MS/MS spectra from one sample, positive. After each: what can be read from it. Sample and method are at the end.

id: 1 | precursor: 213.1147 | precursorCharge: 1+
69.0695/44 = C5H9+
70.0649/70
72.0803/98
83.0129/100 = C4H3O2+
83.0492/1000 = C5H7O+
84.0522/60
86.0965/169
93.0694/53 = C7H9+
97.0651/57 = C6H9O+
111.0441/428 = C6H7O2+
111.0806/47 = C7H11O+
121.1004/77 = C9H13+
139.0392/296 = C7H7O3+
139.1120/66 = C9H15O+
167.1072/44 = C10H15O2+
187.1247/52
195.1015/177 = C11H15O3+
211.1443/50
Result: Level 4: C11H16O4 | [M+H]+. Observed at 16.6 min.

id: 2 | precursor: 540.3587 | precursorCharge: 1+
71.0491/127 = C4H7O+
85.0285/203 = C4H5O2+
129.0548/73 = C6H9O3+
170.1179/74 = C9H16NO2+
187.1485/76 = C14H19+
201.1639/83 = C15H21+
205.1587/55 = C14H21O+
210.1126/71 = C11H16NO3+
312.2694/76 = C22H34N+
330.2795/331 = C22H36NO+
331.2828/77
358.2742/319 = C23H36NO2+
359.2773/98
376.2852/1000 = C23H38NO3+
377.2883/252
394.2953/571 = C23H40NO4+
395.2986/160
540.3536/63 = precursor
Result: Ion C29H50NO8+, likely [M+H]+ of C29H49NO8; structure open. Observed at 16.7 min.
Possible structures for C29H49NO8 [M+H]+ (probability): CC1=CCC2C(C)(CCC3C(C)(C)C(O)C(OC4OC(C)C(O)C(O)C4O)CC32C)C1CCC(N)C(=O)O (10%) | not listed (90%)

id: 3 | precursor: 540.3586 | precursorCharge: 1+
71.0490/124 = C4H7O+
85.0284/237 = C4H5O2+
129.0547/110 = C6H9O3+
170.1178/104 = C9H16NO2+
187.1485/68 = C14H19+
201.1642/81 = C15H21+
210.1126/59 = C11H16NO3+
312.2692/86 = C22H34N+
330.2798/294 = C22H36NO+
331.2831/73
348.2903/55 = C22H38NO2+
358.2746/313 = C23H36NO2+
359.2779/77
376.2852/1000 = C23H38NO3+
377.2887/260
394.2955/607 = C23H40NO4+
395.2994/158
540.3543/60 = precursor
Result: Ion C29H50NO8+, likely [M+H]+ of C29H49NO8; structure open. Observed at 16.7 min.
Possible structures for C29H49NO8 [M+H]+ (probability): CC1=CCC2C(C)(CCC3C(C)(C)C(O)C(OC4OC(C)C(O)C(O)C4O)CC32C)C1CCC(N)C(=O)O (10%) | not listed (90%)

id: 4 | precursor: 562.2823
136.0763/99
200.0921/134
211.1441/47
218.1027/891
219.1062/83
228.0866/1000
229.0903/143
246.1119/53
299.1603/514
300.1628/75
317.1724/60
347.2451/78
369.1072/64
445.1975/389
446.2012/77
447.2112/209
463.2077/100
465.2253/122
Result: Unassigned. Observed at 17.0 min.

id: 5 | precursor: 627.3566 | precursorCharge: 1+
70.0652/38
217.1334/102 = C13H17N2O+
229.1548/825 = C11H21N2O3+
230.1587/109
245.1286/144 = C14H17N2O2+
252.1345/52 = C12H18N3O3+
270.1453/51 = C12H20N3O4+
286.1765/289 = C13H24N3O4+
287.1799/40
337.2235/69
383.2294/1000 = C18H31N4O5+
384.2324/232
385.2359/34
399.2049/34
404.2795/31
440.3003/39
530.2975/59 = C27H40N5O6+
627.3493/51 = precursor
Result: Ion C32H47N6O7+, likely [M+H]+ of C32H46N6O7; structure open. Observed at 17.0 min.
Possible structures for C32H46N6O7 [M+H]+ (probability): Isoleucine, L-prolyl-phenylalanyl-prolylglycyl-prolyl-, CCC(C)C(NC(=O)C1CCCN1C(=O)CNC(=O)C1CCCN1C(=O)C(Cc1ccccc1)NC(=O)C1CCCN1)C(=O)O (43%) | CC(C)CC(NC(=O)C1CCCN1C(=O)CNC(=O)C1CCCN1C(=O)C(Cc1ccccc1)NC(=O)C1CCCN1)C(=O)O (in silico) (3%) | not listed (54%)

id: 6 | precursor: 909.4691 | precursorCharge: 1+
126.0551/63 = C6H8NO2+
138.0552/63 = C7H8NO2+
168.0655/81 = C8H10NO3+
186.0763/201 = C8H12NO4+
204.0868/1000 = C8H14NO5+
205.0903/96
267.0866/85 = C13H15O6+
365.2692/62 = C22H37O4+
366.2731/22
422.2906/156 = C24H40NO5+
423.2941/36
440.3009/137 = C24H42NO6+
441.3047/38
532.3284/76 = C30H46NO7+
550.3383/68 = C30H48NO8+
551.3409/23
688.3707/38
706.3811/58 = C37H56NO12+
Result: Ion C45H69N2O17+, likely [M+H]+ of C45H68N2O17; structure open. Observed at 17.1 min.

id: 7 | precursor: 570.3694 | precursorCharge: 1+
71.0491/182 = C4H7O+
85.0284/174 = C4H5O2+
200.1281/156 = C10H18NO3+
204.0868/106 = C8H14NO5+
205.1588/181 = C14H21O+
339.2320/144
347.2444/191 = C18H35O6+
356.2588/220
360.2901/232 = C23H38NO2+
363.1522/150 = C15H25NO9+•
374.2697/483 = C23H36NO3+
375.2733/132
388.2847/227 = C24H38NO3+
392.2807/159 = C23H38NO4+
406.2955/1000 = C24H40NO4+
407.3004/296
424.3056/644 = C24H42NO5+
425.3091/150
Result: Ion C30H52NO9+, likely [M+H]+ of C30H51NO9; structure open. Observed at 17.2 min.

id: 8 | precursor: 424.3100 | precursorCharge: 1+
74.0234/253 = C2H4NO2+
95.0855/291 = C7H11+
107.0860/225 = C8H11+
109.1015/247 = C8H13+
187.1483/438 = C14H19+
189.1634/267 = C14H21+
199.1486/254 = C15H19+
200.1285/235 = C10H18NO3+
201.1642/306 = C15H21+
205.1591/843 = C14H21O+
328.2646/348 = C22H34NO+
356.2582/290 = C23H34NO2+
360.2901/527 = C23H38NO2+
374.2696/1000 = C23H36NO3+
388.2845/239 = C24H38NO3+
392.2801/280 = C23H38NO4+
406.2959/677 = C24H40NO4+
424.3070/440 = precursor
Result: Ion formula C24H42NO5+; adduct and structure open. Observed at 17.2 min.

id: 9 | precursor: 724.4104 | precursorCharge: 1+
183.1495/44 = C10H19N2O+
211.1443/62 = C11H19N2O2+
217.1337/52 = C13H17N2O+
245.1286/108 = C14H17N2O2+
252.1342/68 = C12H18N3O3+
326.2082/58
337.2234/469
338.2274/99
365.2187/1000
366.2219/206
399.2036/66
480.2821/937 = C23H38N5O6+
481.2849/249
581.3453/46
609.3400/135
610.3443/54
627.3504/63 = C32H47N6O7+
724.4037/285 = precursor
Result: Ion C37H54N7O8+, likely [M+H]+ of C37H53N7O8; structure open. Observed at 17.3 min.
Possible structures for C37H53N7O8 [M+H]+ (probability): CCC(C)C(NC(=O)C1CCCN1C(=O)CNC(=O)C1CCCN1C(=O)C(Cc1ccccc1)NC(=O)C1CCCN1)C(=O)N1CCCC1C(=O)O (in silico) (15%) | CC(C)CC(NC(=O)C1CCCN1C(=O)CNC(=O)C1CCCN1C(=O)C(Cc1ccccc1)NC(=O)C1CCCN1)C(=O)N1CCCC1C(=O)O (in silico) (3%) | not listed (82%)

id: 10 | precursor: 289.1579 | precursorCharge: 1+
160.0762/75 = C10H10NO+
174.0919/87 = C11H12NO+
197.0837/372 = C13H11NO+•
198.0913/407 = C13H12NO+
199.0976/99
211.0991/89
212.1070/944 = C14H14NO+
213.1112/169
214.1219/107 = C14H16NO+
216.1383/368 = C14H18NO+
218.0815/127 = C12H12NO3+
226.1229/1000 = C15H16NO+
227.1262/164
228.1382/99 = C15H18NO+
230.1178/71 = C14H16NO2+
254.1178/135 = C16H16NO2+
272.1284/543 = C16H18NO3+
273.1316/112
Result: Ion C16H21N2O3+, likely [M+H]+ of C16H20N2O3; structure open. Observed at 17.4 min.

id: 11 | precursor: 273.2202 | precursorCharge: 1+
57.0698/29 = C4H9+
81.0700/34 = C6H9+
84.0807/1000 = C5H10N+
85.0842/53
101.1073/26
109.1012/26 = C8H13+
127.1120/49 = C8H15O+
129.1021/327 = C6H13N2O+
130.0864/373 = C6H12NO2+
131.0896/28
147.1125/101 = C6H15N2O2+
197.0826/65
198.0916/97
199.0958/28
212.1071/148
213.1102/27
226.1228/63
273.2176/31 = precursor
Result: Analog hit: Lys-C10:0 | CCCCCCCCCC(=O)NC(CCCCN)C(=O)O | [M+H]+ | delta -28.0313 | -C2H4. 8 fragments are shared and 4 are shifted. Formula C14H28N2O3, [M+H]+. Reads as C2H4 fewer (chain two carbons shorter). The scaffold is a hypothesis. Observed at 17.4 min.

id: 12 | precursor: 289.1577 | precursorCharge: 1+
160.0756/103 = C10H10NO+
174.0914/110 = C11H12NO+
197.0835/391 = C13H11NO+•
198.0912/456 = C13H12NO+
199.0971/104
211.0994/100
212.1071/1000 = C14H14NO+
213.1115/172
214.1220/114 = C14H16NO+
216.1386/377 = C14H18NO+
218.0814/116 = C12H12NO3+
226.1228/985 = C15H16NO+
227.1266/185
228.1380/96 = C15H18NO+
230.1178/83 = C14H16NO2+
254.1178/158 = C16H16NO2+
272.1282/606 = C16H18NO3+
273.1318/121
Result: Ion C16H21N2O3+, likely [M+H]+ of C16H20N2O3; structure open. Observed at 17.4 min.

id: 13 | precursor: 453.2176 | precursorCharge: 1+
120.0808/263 = C8H10N+
121.0841/21
176.0707/33
189.1025/140 = C11H13N2O+
190.1058/17
191.1181/141 = C11H15N2O+
192.1214/15
200.0710/18
217.0972/21
218.0813/1000 = C12H12NO3+
219.0847/133
219.1133/20
220.0870/15
235.1080/264 = C12H15N2O3+
236.1115/34
260.1393/38
288.1349/13
306.1453/68 = C15H20N3O4+
Result: Ion C24H29N4O5+, likely [M+H]+ of C24H28N4O5; structure open. Observed at 17.5 min.
Possible structures for C24H28N4O5 [M+H]+ (probability): COc1ccc2[nH]cc(CC(NC(=O)C(C)NC(=O)C(N)Cc3ccccc3)C(=O)O)c2c1 (in silico) (10%) | not listed (90%)

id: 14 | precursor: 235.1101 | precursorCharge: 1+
58.9608/128
67.0532/149 = C5H7+
71.0488/148 = C4H7O+
99.9872/236
107.0492/906 = C7H7O+
120.0803/597 = C8H10N+
148.0745/407
174.0908/421 = C11H12NO+
176.0700/1000 = C10H10NO2+
185.0464/279 = C11H7NO2+•
187.0872/331 = C11H11N2O+
188.0387/327
189.1011/205 = C11H13N2O+
190.0884/128
200.0723/510
205.0967/186 = C11H13N2O2+
215.0805/126
218.0807/583 = C12H12NO3+
Result: Ion formula C12H15N2O3+; adduct and structure open. Observed at 17.6 min.

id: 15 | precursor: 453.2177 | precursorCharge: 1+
120.0807/333 = C8H10N+
121.0842/29
176.0707/48 = C10H10NO2+
189.1024/158 = C11H13N2O+
190.1055/20
191.1180/155 = C11H15N2O+
192.1214/21
200.0708/19
217.0974/22
218.0812/1000 = C12H12NO3+
218.2524/17
219.0847/141
219.1133/18
235.1079/272 = C12H15N2O3+
236.1113/38
260.1396/38
288.1344/16
306.1452/68 = C15H20N3O4+
Result: Ion C24H29N4O5+, likely [M+H]+ of C24H28N4O5; structure open. Observed at 17.6 min.
Possible structures for C24H28N4O5 [M+H]+ (probability): COc1ccc2[nH]cc(CC(NC(=O)C(C)NC(=O)C(N)Cc3ccccc3)C(=O)O)c2c1 (in silico) (10%) | not listed (90%)

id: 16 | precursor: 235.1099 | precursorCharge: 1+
86.0948/114
102.0202/131
103.0544/105 = C8H7+
107.0490/236 = C7H7O+
120.0810/680 = C8H10N+
121.0846/117
148.0755/469 = C9H10NO+
174.0935/213
176.0713/1000 = C10H10NO2+
177.0728/118
185.0478/222 = C11H7NO2+•
189.0623/119
189.1023/342 = C11H13N2O+
200.0719/243 = C12H10NO2+
201.0752/120
215.0804/131
218.0818/890 = C12H12NO3+
219.0863/143
Result: Ion formula C12H15N2O3+; adduct and structure open. Observed at 17.6 min.

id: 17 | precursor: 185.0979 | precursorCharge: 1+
115.0542/79 = C9H7+
128.0621/69
129.0697/322 = C10H9+
141.0700/434 = C11H9+
142.0778/1000 = C11H10+•
143.0824/135
152.0623/306 = C12H8+•
153.0657/75
157.0647/115 = C11H9O+
157.1010/345 = C12H13+
158.1046/62
165.0700/210
166.0771/103 = C13H10+•
167.0857/288 = C13H11+
169.0650/64 = C12H9O+
170.0730/492 = C12H10O+•
171.0757/124
185.0963/801 = precursor
Result: Ion formula C13H13O+; adduct and structure open. Observed at 17.6 min.

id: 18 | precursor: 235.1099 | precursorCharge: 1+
93.0696/88 = C7H9+
103.0540/104 = C8H7+
107.0501/203 = C7H7O+
120.0805/368 = C8H10N+
148.0745/354
160.0761/104 = C10H10NO+
174.0902/182 = C11H12NO+
176.0713/1000 = C10H10NO2+
185.0490/140
187.0875/100 = C11H11N2O+
188.0712/138 = C11H10NO2+
189.1021/183 = C11H13N2O+
190.0867/89 = C11H12NO2+
200.0707/340 = C12H10NO2+
205.0964/164 = C11H13N2O2+
218.0816/373 = C12H12NO3+
220.1295/85
233.0916/132
Result: Ion formula C12H15N2O3+; adduct and structure open. Observed at 17.6 min.

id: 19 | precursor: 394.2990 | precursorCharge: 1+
95.0856/133 = C7H11+
107.0855/206 = C8H11+
109.1014/154 = C8H13+
121.1015/137 = C9H13+
124.1121/212 = C8H14N+
170.1177/396 = C9H16NO2+
187.1485/260 = C14H19+
189.1641/227 = C14H21+
201.1640/257 = C15H21+
205.1591/244 = C14H21O+
312.2692/139 = C22H34N+
330.2796/794 = C22H36NO+
331.2828/196
348.2899/140 = C22H38NO2+
358.2746/296 = C23H36NO2+
376.2852/1000 = C23H38NO3+
377.2886/290
394.2957/469 = precursor
Result: Ion formula C23H40NO4+; adduct and structure open. Observed at 17.6 min.

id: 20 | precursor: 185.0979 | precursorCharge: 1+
97.9686/48
115.0543/126 = C9H7+
128.0616/74
129.0699/291 = C10H9+
141.0701/353 = C11H9+
142.0777/1000 = C11H10+•
143.0822/127
152.0618/286 = C12H8+•
157.0654/81 = C11H9O+
157.1015/278 = C12H13+
165.0700/175
166.0770/103 = C13H10+•
167.0851/278 = C13H11+
169.0651/90 = C12H9O+
169.0772/51
170.0728/496 = C12H10O+•
171.0757/72
185.0961/731
Result: Ion formula C13H13O+; adduct and structure open. Observed at 17.6 min.

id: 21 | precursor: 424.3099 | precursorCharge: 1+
74.0237/274 = C2H4NO2+
95.0858/317 = C7H11+
168.1023/328 = C9H14NO2+
187.1484/412 = C14H19+
189.1637/344 = C14H21+
199.1485/288 = C15H19+
200.1285/341 = C10H18NO3+
201.1640/480 = C15H21+
205.1590/851 = C14H21O+
328.2639/408 = C22H34NO+
356.2589/271 = C23H34NO2+
360.2900/595 = C23H38NO2+
374.2697/1000 = C23H36NO3+
375.2725/287
388.2848/260 = C24H38NO3+
392.2806/285 = C23H38NO4+
406.2953/805 = C24H40NO4+
424.3063/430 = precursor
Result: Ion formula C24H42NO5+; adduct and structure open. Observed at 17.7 min.

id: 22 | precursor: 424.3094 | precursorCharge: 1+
74.0235/251 = C2H4NO2+
95.0855/315 = C7H11+
107.0857/255 = C8H11+
121.1012/265 = C9H13+
168.1021/411 = C9H14NO2+
187.1486/370 = C14H19+
189.1641/317 = C14H21+
200.1285/311 = C10H18NO3+
201.1642/342 = C15H21+
205.1591/728 = C14H21O+
328.2639/365 = C22H34NO+
356.2590/256 = C23H34NO2+
360.2902/575 = C23H38NO2+
374.2696/1000 = C23H36NO3+
375.2731/267
392.2798/337 = C23H38NO4+
406.2957/756 = C24H40NO4+
424.3062/464 = precursor
Result: Ion formula C24H42NO5+; adduct and structure open. Observed at 17.8 min.

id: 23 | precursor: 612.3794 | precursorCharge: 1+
69.0333/132 = C4H5O+
129.0546/393 = C6H9O3+
189.0758/213 = C8H13O5+
200.1288/109 = C10H18NO3+
205.1593/117 = C14H21O+
339.2330/112
347.2442/163 = C18H35O6+
356.2585/141 = C23H34NO2+
360.2898/189 = C23H38NO2+
374.2691/537 = C23H36NO3+
375.2728/134
388.2847/286 = C24H38NO3+
392.2802/141 = C23H38NO4+
406.2956/1000 = C24H40NO4+
407.2986/276
424.3060/703 = C24H42NO5+
425.3095/216
612.3735/106 = precursor
Result: Ion C32H54NO10+, likely [M+H]+ of C32H53NO10; structure open. Observed at 18.1 min.

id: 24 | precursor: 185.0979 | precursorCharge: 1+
86.0966/194
96.0447/130
97.9689/125
115.0539/120 = C9H7+
126.0544/125
128.0623/136 = C10H8+•
128.1437/153
129.0699/549 = C10H9+
138.0552/177
141.0700/227 = C11H9+
142.0773/562 = C11H10+•
144.0650/120
152.0621/235 = C12H8+•
157.1019/191 = C12H13+
165.0701/158
167.0852/262 = C13H11+
170.0723/823 = C12H10O+•
185.0966/1000 = precursor
Result: Formula only (level 4): ion C13H13O+; adduct uncertain. Observed at 18.2 min.

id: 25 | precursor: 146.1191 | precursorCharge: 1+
60.9861/64
62.9818/114
65.0393/45 = C5H5+
69.0330/47 = C4H5O+
69.0695/40 = C5H9+
78.9978/43
80.9925/143
86.0964/1000 = C5H12N+
91.0538/58
97.0071/47
99.0026/49
99.0435/40
104.0083/166
113.0288/96
122.0192/311
124.0144/53
126.0370/65
128.0648/47
Result: Ion formula C7H16NO2+; adduct and structure open. Observed at 18.2 min.

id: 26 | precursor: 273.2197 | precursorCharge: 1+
57.0695/15
84.0807/1000 = C5H10N+
85.0840/41
127.1121/20
129.1022/11
130.0865/147 = C6H12NO2+
131.0899/18
147.1130/39
168.0808/12
196.1121/57
200.1436/40
210.1272/19
210.1855/74 = C13H24NO+
214.0866/15
231.1142/12
255.1484/15
256.1323/42
Result: Ion C14H29N2O3+, likely [M+H]+ of C14H28N2O3; structure open. Observed at 18.5 min.
Possible structures for C14H28N2O3 [M+H]+ (probability): Lys-C8:0, CCCCCCCC(=O)NC(CCCCN)C(=O)O (30%) | N(6)-(Octanoyl)lysine, CCCCCCCC(=O)NCCCCC(N)C(=O)O (10%) | not listed (60%)

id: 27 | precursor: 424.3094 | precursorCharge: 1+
81.0698/927 = C6H9+
83.0492/651 = C5H7O+
85.0645/553 = C5H9O+
93.0697/523 = C7H9+
95.0490/536 = C6H7O+
95.0857/1000 = C7H11+
97.0650/682 = C6H9O+
107.0858/466 = C8H11+
109.0650/709 = C7H9O+
109.1018/487 = C8H13+
113.0600/480 = C6H9O2+
121.1017/549 = C9H13+
138.0552/799 = C7H8NO2+
205.1590/536 = C14H21O+
235.1331/779 = C14H19O3+
360.2904/488 = C23H38NO2+
374.2690/586 = C23H36NO3+
406.2977/533 = C24H40NO4+
Result: Ion formula C24H42NO5+; adduct and structure open. Observed at 18.5 min.

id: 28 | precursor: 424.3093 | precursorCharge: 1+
81.0699/763 = C6H9+
83.0489/593 = C5H7O+
85.0649/575 = C5H9O+
93.0698/649 = C7H9+
95.0490/503 = C6H7O+
95.0857/1000 = C7H11+
97.0649/564 = C6H9O+
107.0854/738 = C8H11+
109.0647/842 = C7H9O+
109.1009/587 = C8H13+
111.0443/533 = C6H7O2+
121.1010/717 = C9H13+
138.0549/828 = C7H8NO2+
205.1587/813 = C14H21O+
235.1333/923 = C14H19O3+
374.2690/736 = C23H36NO3+
406.2958/878 = C24H40NO4+
424.3060/567 = precursor
Result: Ion formula C24H42NO5+; adduct and structure open. Observed at 18.6 min.

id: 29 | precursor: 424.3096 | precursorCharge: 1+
81.0699/592 = C6H9+
93.0699/507 = C7H9+
95.0490/436 = C6H7O+
95.0858/811 = C7H11+
97.0649/443 = C6H9O+
107.0857/526 = C8H11+
109.0649/517 = C7H9O+
109.1013/446 = C8H13+
121.1013/449 = C9H13+
138.0551/400 = C7H8NO2+
187.1479/433 = C14H19+
201.1639/539 = C15H21+
205.1592/836 = C14H21O+
235.1333/572 = C14H19O3+
360.2904/714 = C23H38NO2+
374.2694/1000 = C23H36NO3+
406.2959/650 = C24H40NO4+
424.3059/543 = precursor
Result: Ion C24H42NO5+, likely [M+H]+ of C24H41NO5; structure open. Observed at 18.6 min.

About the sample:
Source: Nocardia
Mass spectrometer: maXis
Study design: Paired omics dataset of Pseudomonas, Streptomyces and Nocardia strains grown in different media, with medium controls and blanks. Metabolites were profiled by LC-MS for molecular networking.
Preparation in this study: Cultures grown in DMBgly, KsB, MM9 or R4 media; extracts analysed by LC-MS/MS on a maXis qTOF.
Medium: MM9
Strain: IFM0406
Study: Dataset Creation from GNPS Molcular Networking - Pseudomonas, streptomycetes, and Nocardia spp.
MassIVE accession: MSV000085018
